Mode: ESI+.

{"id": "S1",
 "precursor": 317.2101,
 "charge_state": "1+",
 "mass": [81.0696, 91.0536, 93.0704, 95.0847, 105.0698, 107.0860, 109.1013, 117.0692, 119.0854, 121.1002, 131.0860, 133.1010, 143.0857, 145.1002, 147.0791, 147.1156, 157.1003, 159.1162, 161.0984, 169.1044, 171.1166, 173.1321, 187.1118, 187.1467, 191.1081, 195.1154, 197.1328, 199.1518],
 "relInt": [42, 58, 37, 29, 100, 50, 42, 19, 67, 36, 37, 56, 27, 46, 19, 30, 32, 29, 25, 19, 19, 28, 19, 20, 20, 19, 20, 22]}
Fragment formulas: 119.0854 C9H11+, 105.0698 C8H9+, 91.0536 C7H7+. Composition C20H29O3+; not identified further. RT = 8.3 min

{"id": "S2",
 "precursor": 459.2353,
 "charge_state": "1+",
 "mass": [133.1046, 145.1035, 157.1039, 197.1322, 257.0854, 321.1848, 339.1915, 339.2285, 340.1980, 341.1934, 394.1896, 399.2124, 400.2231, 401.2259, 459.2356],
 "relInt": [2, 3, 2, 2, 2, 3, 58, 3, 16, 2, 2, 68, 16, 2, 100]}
Peaks explained: 399.2124 C22H32NaO5+, 339.1915 C20H28NaO3+. Likely formula C24H36O7 ([M+Na]+, ion C24H36NaO7+). RT = 8.4 min

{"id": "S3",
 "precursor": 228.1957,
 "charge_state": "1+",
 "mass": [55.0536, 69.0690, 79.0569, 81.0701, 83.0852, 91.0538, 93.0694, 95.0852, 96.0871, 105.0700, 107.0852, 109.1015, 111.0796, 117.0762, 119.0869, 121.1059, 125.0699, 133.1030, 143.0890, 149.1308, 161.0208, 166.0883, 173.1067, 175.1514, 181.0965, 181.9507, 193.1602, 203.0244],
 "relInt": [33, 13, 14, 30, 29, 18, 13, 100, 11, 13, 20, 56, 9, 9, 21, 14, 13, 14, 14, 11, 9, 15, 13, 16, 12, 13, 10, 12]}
Composition C13H26NO2+; not identified further. RT = 8.4 min

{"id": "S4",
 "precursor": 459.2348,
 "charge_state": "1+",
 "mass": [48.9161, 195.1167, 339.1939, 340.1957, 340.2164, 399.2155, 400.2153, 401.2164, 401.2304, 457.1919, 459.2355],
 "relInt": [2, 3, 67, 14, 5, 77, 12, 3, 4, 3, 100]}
Likely formula C24H36O7 ([M+Na]+, ion C24H36NaO7+). RT = 8.4 min

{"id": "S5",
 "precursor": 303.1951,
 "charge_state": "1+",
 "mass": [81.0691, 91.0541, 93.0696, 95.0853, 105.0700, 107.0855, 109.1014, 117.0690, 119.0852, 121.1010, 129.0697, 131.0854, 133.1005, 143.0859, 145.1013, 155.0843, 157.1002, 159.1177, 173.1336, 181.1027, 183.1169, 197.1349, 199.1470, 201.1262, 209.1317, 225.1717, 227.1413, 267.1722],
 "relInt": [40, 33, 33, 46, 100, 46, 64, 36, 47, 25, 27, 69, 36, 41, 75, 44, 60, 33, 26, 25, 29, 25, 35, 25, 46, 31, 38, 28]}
Peaks explained: 145.1013 C11H13+, 131.0854 C10H11+, 109.1014 C8H13+, 105.0700 C8H9+. Composition C19H27O3+; not identified further. RT = 8.4 min

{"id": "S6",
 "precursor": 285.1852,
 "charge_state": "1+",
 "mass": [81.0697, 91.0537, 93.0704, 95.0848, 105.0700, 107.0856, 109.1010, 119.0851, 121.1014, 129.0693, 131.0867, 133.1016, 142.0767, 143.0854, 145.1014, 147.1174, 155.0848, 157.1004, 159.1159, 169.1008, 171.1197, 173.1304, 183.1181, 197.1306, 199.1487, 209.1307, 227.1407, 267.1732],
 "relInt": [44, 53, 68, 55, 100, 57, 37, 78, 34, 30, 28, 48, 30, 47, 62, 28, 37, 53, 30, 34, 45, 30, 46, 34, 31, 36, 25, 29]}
Peaks explained: 119.0851 C9H11+, 105.0700 C8H9+, 93.0704 C7H9+. Ion formula probably C19H25O2+. RT = 8.4 min

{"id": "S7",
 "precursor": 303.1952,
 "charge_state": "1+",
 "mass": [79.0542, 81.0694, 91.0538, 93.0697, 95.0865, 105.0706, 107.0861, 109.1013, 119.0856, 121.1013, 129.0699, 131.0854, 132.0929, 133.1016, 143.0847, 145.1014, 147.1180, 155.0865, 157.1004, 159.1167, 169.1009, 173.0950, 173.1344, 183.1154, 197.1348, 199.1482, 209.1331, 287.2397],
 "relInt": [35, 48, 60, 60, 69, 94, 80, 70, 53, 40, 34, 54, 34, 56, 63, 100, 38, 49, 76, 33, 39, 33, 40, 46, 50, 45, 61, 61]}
Composition C19H27O3+; not identified further. RT = 8.5 min

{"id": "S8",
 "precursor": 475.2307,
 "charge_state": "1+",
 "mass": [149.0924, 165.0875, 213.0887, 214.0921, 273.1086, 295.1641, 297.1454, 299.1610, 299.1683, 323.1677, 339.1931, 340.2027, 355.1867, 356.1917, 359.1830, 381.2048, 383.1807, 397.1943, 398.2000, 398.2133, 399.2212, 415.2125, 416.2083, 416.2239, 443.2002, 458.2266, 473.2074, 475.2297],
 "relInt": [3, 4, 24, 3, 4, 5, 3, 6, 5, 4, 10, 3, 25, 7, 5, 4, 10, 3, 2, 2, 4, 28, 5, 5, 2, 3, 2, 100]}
Assigned ions: 415.2125 C24H31O6+, 383.1807 C21H28NaO5+, 355.1867 C20H28NaO4+, 339.1931 C20H28NaO3+, 299.1610 C17H24NaO3+, 213.0887 C12H14NaO2+. Likely formula C24H36O8 ([M+Na]+, ion C24H36NaO8+). RT = 8.6 min

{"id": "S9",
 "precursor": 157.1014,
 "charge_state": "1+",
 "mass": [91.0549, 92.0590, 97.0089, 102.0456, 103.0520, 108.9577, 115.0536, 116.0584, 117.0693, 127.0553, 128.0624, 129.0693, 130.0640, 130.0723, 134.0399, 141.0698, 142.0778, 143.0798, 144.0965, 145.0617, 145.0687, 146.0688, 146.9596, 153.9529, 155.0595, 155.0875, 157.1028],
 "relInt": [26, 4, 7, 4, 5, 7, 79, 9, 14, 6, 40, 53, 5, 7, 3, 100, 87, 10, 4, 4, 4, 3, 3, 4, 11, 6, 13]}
Assigned ions: 141.0698 C11H9+, 115.0536 C9H7+. Composition C12H13+; not identified further. RT = 8.6 min

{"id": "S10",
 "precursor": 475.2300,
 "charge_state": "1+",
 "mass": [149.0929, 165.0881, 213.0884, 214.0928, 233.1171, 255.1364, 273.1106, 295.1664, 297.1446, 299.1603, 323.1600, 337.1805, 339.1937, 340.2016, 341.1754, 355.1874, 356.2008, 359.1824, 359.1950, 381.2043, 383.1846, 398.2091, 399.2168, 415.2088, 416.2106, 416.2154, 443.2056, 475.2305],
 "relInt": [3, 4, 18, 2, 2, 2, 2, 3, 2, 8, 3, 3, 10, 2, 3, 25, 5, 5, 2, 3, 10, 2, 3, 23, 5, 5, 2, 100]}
Fragment formulas: 415.2088 C22H32NaO6+, 355.1874 C20H28NaO4+, 213.0884 C12H14NaO2+. Likely formula C24H36O8 ([M+Na]+, ion C24H36NaO8+). RT = 8.6 min

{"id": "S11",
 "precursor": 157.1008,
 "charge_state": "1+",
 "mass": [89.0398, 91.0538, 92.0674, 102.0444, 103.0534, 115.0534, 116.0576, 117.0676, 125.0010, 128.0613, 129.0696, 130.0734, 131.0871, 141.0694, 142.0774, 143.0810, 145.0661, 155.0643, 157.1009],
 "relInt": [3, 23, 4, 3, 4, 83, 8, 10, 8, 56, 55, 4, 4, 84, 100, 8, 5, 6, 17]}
Fragment formulas: 141.0694 C11H9+, 129.0696 C10H9+, 115.0534 C9H7+. Composition C12H13+; not identified further. RT = 8.6 min

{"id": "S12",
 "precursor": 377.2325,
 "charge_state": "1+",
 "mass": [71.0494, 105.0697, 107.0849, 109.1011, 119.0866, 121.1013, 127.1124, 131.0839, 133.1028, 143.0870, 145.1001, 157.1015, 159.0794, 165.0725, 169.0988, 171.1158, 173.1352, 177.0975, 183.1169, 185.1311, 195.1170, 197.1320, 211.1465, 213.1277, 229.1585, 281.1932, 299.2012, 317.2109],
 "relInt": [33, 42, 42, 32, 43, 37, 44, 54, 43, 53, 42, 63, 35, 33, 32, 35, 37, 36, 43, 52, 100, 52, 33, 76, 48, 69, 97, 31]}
Main product ions: 299.2012 C20H27O2+, 213.1277 C15H17O+, 195.1170 C15H15+. Composition C22H33O5+; not identified further. RT = 8.6 min

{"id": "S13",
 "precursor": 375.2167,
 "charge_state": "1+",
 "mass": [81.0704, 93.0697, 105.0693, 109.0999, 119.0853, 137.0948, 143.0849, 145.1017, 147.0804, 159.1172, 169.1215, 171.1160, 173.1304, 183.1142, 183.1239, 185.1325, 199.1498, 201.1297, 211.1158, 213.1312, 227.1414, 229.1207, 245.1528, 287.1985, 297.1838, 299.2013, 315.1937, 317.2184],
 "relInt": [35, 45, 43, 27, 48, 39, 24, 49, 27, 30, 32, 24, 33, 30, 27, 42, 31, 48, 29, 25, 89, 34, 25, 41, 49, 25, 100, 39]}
Peaks explained: 315.1937 C20H27O3+, 297.1838 C20H25O2+, 145.1017 C11H13+, 119.0853 C9H11+. Composition C22H31O5+; not identified further. RT = 8.7 min

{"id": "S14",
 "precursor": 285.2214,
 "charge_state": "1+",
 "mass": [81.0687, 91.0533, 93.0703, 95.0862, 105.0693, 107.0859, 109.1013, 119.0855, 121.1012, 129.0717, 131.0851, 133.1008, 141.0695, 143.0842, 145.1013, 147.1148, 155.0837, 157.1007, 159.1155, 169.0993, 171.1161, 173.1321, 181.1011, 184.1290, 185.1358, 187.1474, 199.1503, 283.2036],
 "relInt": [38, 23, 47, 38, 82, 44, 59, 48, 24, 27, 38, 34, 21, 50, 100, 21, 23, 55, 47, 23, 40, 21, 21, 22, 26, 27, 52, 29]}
Fragments: 157.1007 C12H13+, 145.1013 C11H13+, 119.0855 C9H11+, 109.1013 C8H13+, 105.0693 C8H9+, 93.0703 C7H9+. Composition C20H29O+; not identified further. RT = 8.7 min

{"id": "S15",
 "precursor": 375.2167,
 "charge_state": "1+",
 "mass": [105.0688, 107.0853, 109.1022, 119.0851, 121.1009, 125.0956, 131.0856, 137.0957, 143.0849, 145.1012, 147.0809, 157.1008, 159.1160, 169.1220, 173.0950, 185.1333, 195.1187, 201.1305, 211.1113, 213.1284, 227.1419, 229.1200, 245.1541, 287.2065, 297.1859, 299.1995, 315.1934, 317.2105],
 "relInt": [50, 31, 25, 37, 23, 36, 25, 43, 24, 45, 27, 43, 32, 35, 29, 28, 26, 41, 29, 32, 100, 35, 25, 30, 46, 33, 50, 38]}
Peaks explained: 297.1859 C20H25O2+, 227.1419 C16H19O+. Composition C22H31O5+; not identified further. RT = 8.7 min

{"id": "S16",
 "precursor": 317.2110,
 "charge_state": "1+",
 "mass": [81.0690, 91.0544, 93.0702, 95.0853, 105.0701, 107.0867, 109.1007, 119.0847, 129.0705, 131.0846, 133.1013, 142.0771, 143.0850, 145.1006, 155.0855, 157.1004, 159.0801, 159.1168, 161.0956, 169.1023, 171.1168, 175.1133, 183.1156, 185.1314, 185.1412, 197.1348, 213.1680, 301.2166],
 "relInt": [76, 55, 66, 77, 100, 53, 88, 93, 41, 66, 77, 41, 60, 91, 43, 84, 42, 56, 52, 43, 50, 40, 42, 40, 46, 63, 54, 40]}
Main product ions: 145.1006 C11H13+, 119.0847 C9H11+, 105.0701 C8H9+. Composition C20H29O3+; not identified further. Possibly an in-source product of S15. RT = 8.7 min

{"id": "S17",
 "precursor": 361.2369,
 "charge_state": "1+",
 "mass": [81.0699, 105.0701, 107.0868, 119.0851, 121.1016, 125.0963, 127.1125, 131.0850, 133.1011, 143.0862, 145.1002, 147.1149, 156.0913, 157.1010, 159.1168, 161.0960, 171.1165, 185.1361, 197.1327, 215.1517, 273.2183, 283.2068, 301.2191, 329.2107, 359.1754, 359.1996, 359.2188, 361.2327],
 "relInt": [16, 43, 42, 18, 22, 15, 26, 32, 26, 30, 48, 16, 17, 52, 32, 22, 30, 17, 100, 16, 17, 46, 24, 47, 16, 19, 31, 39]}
Peaks explained: 197.1327 C15H17+, 157.1010 C12H13+, 145.1002 C11H13+. Composition C22H33O4+; not identified further. RT = 8.8 min

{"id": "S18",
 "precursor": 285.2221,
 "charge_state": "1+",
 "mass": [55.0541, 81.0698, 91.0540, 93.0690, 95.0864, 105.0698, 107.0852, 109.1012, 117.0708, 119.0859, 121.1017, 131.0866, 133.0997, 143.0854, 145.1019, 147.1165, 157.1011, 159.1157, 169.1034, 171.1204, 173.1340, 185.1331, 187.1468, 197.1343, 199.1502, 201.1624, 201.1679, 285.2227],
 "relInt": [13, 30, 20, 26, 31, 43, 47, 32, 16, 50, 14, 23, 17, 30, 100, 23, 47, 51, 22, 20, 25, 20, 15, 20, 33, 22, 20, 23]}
Fragment formulas: 145.1019 C11H13+, 119.0859 C9H11+, 107.0852 C8H11+. Composition C20H29O+; not identified further. RT = 8.9 min

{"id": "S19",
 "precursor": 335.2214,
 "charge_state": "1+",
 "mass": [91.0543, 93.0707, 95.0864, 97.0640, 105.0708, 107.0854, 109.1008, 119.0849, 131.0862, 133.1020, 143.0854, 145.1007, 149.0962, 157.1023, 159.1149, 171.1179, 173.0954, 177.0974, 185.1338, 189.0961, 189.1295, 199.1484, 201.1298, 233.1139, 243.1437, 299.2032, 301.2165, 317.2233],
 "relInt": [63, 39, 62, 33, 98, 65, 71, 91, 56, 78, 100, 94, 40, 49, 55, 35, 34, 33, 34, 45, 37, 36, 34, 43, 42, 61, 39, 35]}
Fragments: 143.0854 C11H11+, 105.0708 C8H9+. Composition C20H31O4+; not identified further. RT = 9.0 min

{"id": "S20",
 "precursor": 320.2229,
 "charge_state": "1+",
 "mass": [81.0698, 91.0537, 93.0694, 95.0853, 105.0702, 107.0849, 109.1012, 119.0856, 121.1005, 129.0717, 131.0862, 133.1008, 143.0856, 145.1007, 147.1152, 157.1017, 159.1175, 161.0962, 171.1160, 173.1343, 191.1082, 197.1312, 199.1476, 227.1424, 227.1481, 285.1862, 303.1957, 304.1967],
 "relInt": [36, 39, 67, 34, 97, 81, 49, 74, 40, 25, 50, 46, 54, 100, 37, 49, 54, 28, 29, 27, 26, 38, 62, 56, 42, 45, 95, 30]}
Fragments: 145.1007 C11H13+, 105.0702 C8H9+. Likely formula C19H26O3 ([M+NH4]+, ion C19H30NO3+). RT = 9.0 min

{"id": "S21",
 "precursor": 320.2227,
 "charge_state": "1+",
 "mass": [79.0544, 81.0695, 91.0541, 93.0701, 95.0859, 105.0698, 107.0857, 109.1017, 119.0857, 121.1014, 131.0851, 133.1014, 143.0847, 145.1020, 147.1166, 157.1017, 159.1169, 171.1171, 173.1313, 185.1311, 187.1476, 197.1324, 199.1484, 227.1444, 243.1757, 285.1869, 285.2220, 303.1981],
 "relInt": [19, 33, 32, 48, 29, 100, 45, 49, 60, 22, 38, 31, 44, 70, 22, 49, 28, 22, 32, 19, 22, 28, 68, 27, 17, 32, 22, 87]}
Likely formula C19H26O3 ([M+NH4]+, ion C19H30NO3+). RT = 9.0 min

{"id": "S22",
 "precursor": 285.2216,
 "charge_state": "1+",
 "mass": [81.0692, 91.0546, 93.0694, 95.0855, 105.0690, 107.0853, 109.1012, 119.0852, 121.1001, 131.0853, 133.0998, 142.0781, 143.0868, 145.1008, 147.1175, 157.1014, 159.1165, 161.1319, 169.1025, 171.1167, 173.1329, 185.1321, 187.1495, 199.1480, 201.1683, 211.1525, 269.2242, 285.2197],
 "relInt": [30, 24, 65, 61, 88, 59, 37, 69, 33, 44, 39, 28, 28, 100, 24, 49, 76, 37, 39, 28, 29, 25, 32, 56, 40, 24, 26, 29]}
Main product ions: 159.1165 C12H15+, 145.1008 C11H13+, 119.0852 C9H11+, 105.0690 C8H9+, 95.0855 C7H11+, 93.0694 C7H9+. Composition C20H29O+; not identified further. RT = 9.2 min

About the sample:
Organism or sample type: Dictyotales
MS platform: UHPLC-ESI-MS qTof
Preparation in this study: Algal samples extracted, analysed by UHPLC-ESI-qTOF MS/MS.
Project: Dictyotales metabolomes and phylogeny project
